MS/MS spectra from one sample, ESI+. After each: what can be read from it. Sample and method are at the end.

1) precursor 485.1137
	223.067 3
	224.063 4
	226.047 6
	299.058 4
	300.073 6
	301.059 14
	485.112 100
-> Ion formula C23H21F3N2NaO3S+; adduct and structure open. This ion alone may not settle the call. Retention 341 s.

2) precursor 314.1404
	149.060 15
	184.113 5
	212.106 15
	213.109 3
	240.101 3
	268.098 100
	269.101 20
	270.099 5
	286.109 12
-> Ion formula C18H20NO4+; adduct and structure open. Class: Coumarins and derivatives. Retention 269 s.
Peaks: m/z 149.060 C9H9O2+ loss of C9H11NO2; m/z 184.113 C13H14N+ loss of C5H6O4; m/z 212.106 C11H16O4+•; m/z 268.098 C16H14NO3+ loss of C2H6O; m/z 286.109 C16H16NO4+ loss of C2H4

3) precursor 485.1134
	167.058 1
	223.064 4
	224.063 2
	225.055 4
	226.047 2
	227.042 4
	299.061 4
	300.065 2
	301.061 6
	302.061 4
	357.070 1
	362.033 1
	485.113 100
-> Ion formula C23H21F3N2NaO3S+; adduct and structure open. This ion alone may not settle the call. Retention 343 s.
Peaks: m/z 167.058 C9H8N2Na+; m/z 485.113 C23H21F3N2NaO3S+ (precursor)

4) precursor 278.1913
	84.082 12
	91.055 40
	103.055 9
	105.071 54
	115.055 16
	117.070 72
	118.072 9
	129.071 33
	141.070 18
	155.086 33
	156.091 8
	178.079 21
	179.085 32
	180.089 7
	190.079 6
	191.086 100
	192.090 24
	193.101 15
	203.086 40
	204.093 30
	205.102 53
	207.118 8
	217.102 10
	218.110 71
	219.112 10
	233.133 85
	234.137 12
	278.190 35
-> Ion formula C20H24N+; adduct and structure open. Class: Dibenzocycloheptenes. Retention 225 s.
Peaks: m/z 84.082 C5H10N+ loss of C15H14; m/z 91.055 C7H7+ loss of C13H17N; m/z 103.055 C8H7+ loss of C12H17N; m/z 105.071 C8H9+ loss of C12H15N; m/z 115.055 C9H7+ loss of C11H17N; m/z 117.070 C9H9+ loss of C11H15N; m/z 129.071 C10H9+ loss of C10H15N; m/z 141.070 C11H9+ loss of C9H15N; m/z 155.086 C12H11+ loss of C8H13N; m/z 178.079 C14H10+•; m/z 191.086 C15H11+ loss of C5H13N; m/z 193.101 C15H13+ loss of C5H11N; m/z 205.102 C16H13+ loss of C4H11N; m/z 207.118 C16H15+ loss of C4H9N; m/z 218.110 C17H14+•; m/z 233.133 C18H17+ loss of C2H7N; m/z 278.190 C20H24N+ (precursor)

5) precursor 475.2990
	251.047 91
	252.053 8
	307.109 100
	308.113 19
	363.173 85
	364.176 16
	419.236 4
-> Ion C28H44O4P+, likely [M+H]+ of C28H43O4P; structure open. Class: Organic phosphoric acids and derivatives. Retention 311 s.
Chance of each structure for C28H43O4P [M+H]+: bis(2,4-ditert-butylphenyl) hydrogen phosphate, CC(C)(C)c1ccc(OP(=O)(O)Oc2ccc(C(C)(C)C)cc2C(C)(C)C)c(C(C)(C)C)c1 30%; bis(2,6-ditert-butylphenyl) hydrogen phosphate, CC(C)(C)c1cccc(C(C)(C)C)c1OP(=O)(O)Oc1c(C(C)(C)C)cccc1C(C)(C)C 7%; CC(C)(C)CC(C)(C)c1ccc(OP(=O)(O)Oc2ccc(C(C)(C)CC(C)(C)C)cc2)cc1 4%; bis(3,5-ditert-butylphenyl) hydrogen phosphate, CC(C)(C)c1cc(OP(=O)(O)Oc2cc(C(C)(C)C)cc(C(C)(C)C)c2)cc(C(C)(C)C)c1 3%; other 56%
Peaks: m/z 251.047 C12H12O4P+; m/z 307.109 C16H20O4P+ loss of C12H24; m/z 363.173 C20H28O4P+ loss of C8H16

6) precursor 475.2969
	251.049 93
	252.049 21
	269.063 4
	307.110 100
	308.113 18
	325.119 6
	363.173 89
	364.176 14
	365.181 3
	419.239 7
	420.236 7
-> Ion C28H44O4P+, likely [M+H]+ of C28H43O4P; structure open. Class: Organic phosphoric acids and derivatives. Retention 313 s.
Chance of each structure for C28H43O4P [M+H]+: bis(2,4-ditert-butylphenyl) hydrogen phosphate, CC(C)(C)c1ccc(OP(=O)(O)Oc2ccc(C(C)(C)C)cc2C(C)(C)C)c(C(C)(C)C)c1 30%; bis(2,6-ditert-butylphenyl) hydrogen phosphate, CC(C)(C)c1cccc(C(C)(C)C)c1OP(=O)(O)Oc1c(C(C)(C)C)cccc1C(C)(C)C 7%; CC(C)(C)CC(C)(C)c1ccc(OP(=O)(O)Oc2ccc(C(C)(C)CC(C)(C)C)cc2)cc1 4%; bis(3,5-ditert-butylphenyl) hydrogen phosphate, CC(C)(C)c1cc(OP(=O)(O)Oc2cc(C(C)(C)C)cc(C(C)(C)C)c2)cc(C(C)(C)C)c1 3%; other 56%
Peaks: m/z 307.110 C16H20O4P+ loss of C12H24; m/z 363.173 C20H28O4P+ loss of C8H16; m/z 419.239 C24H36O4P+ loss of C4H8

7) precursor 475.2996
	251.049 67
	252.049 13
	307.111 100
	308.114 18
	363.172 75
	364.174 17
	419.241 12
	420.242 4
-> Ion C28H44O4P+, likely [M+H]+ of C28H43O4P; structure open. Class: Organic phosphoric acids and derivatives. Retention 308 s.
Chance of each structure for C28H43O4P [M+H]+: bis(2,4-ditert-butylphenyl) hydrogen phosphate, CC(C)(C)c1ccc(OP(=O)(O)Oc2ccc(C(C)(C)C)cc2C(C)(C)C)c(C(C)(C)C)c1 30%; bis(2,6-ditert-butylphenyl) hydrogen phosphate, CC(C)(C)c1cccc(C(C)(C)C)c1OP(=O)(O)Oc1c(C(C)(C)C)cccc1C(C)(C)C 7%; CC(C)(C)CC(C)(C)c1ccc(OP(=O)(O)Oc2ccc(C(C)(C)CC(C)(C)C)cc2)cc1 4%; bis(3,5-ditert-butylphenyl) hydrogen phosphate, CC(C)(C)c1cc(OP(=O)(O)Oc2cc(C(C)(C)C)cc(C(C)(C)C)c2)cc(C(C)(C)C)c1 3%; other 56%
Peaks: m/z 251.049 C12H12O4P+; m/z 307.111 C16H20O4P+ loss of C12H24; m/z 363.172 C20H28O4P+ loss of C8H16

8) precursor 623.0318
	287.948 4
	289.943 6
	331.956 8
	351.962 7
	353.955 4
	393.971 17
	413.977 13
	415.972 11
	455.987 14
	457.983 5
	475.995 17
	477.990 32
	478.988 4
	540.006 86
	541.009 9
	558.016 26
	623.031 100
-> No annotation. Retention 307 s.

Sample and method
Instrument: impact HD
Run details: run type: standard
Data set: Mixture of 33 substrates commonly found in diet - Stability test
